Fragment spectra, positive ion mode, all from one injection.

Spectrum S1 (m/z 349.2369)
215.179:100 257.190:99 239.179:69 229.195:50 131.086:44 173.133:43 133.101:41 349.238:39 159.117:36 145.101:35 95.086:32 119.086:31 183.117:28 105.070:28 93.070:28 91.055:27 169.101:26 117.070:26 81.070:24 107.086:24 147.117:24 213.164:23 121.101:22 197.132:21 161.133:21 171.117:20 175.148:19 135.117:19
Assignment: Assigned ions: 257.190 C18H25O+, 239.179 C18H23+, 229.195 C17H25+, 215.179 C16H23+. The ion is C21H33O4+. (p = 1.00). It comes off at 9.2 min.

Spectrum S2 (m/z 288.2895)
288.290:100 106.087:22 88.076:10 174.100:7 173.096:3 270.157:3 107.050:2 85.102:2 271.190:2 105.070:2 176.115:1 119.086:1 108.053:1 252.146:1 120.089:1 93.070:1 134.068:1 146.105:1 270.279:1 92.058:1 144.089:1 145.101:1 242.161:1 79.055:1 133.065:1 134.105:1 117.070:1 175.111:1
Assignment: Fragments: 106.087 C4H12NO2+, 88.076 C4H10NO+, 85.102 C6H13+. The ion is C17H38NO2+. (p = 0.99). It comes off at 9.3 min.
Structure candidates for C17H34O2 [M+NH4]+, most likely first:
- Methyl hexadecanoate, CCCCCCCCCCCCCCCC(=O)OC, p=0.30
- FA 17:0, CCCCCCCCCCCCCCCCC(=O)O, p=0.19
- other, p=0.51

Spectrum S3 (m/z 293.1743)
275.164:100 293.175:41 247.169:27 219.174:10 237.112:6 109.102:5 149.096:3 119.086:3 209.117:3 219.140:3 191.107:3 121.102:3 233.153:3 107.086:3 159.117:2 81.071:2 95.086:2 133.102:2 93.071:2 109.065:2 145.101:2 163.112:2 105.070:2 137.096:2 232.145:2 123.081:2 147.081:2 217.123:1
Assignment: Assigned ions: 275.164 C17H23O3+, 247.169 C16H23O2+, 219.174 C15H23O+. Level 3: related to the [M+H]+ ion of Terrecyclic Acid, C=C1C(=O)CC2C3CCC(C(=O)O)C12CC3(C)C, with +C2H4O (+44.0262 Da). That gives C17H24O4 ([M+H]+). The link is tentative. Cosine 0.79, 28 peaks. It comes off at 9.2 min.

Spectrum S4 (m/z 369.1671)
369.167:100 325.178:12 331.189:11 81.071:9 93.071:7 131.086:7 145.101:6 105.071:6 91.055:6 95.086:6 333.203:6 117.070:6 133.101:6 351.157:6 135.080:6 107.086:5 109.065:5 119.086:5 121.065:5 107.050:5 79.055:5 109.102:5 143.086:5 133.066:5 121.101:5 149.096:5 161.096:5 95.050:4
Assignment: Peaks explained: 325.178 C19H26NaO3+, 81.071 C6H9+. Likely formula C20H26O5 ([M+Na]+, ion C20H26NaO5+). (p = 0.99). It comes off at 9.3 min.

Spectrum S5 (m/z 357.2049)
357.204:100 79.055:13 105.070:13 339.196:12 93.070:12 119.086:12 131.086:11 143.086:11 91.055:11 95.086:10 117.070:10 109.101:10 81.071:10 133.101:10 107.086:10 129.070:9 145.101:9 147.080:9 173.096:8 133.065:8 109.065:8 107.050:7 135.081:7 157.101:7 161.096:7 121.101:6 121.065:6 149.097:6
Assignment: Fragment formulas: 339.196 C22H27O3+, 105.070 C8H9+, 93.070 C7H9+, 79.055 C6H7+. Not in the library, but it fragments like Plomestane (C#CCC12CCC(=O)C=C1CCC1C3CCC(=O)C3(C)CCC12) offset by +46.0055 = +CH2O2. That gives C22H28O4 ([M+H]+). Treat the relationship as a lead only. It comes off at 9.3 min.

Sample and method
Source given for the study: environmental samples
Acquired on: Q Exactive
Material: seawater dissolved organic matter
Method: positive mode
Extract: PPL solid-phase extraction
Study: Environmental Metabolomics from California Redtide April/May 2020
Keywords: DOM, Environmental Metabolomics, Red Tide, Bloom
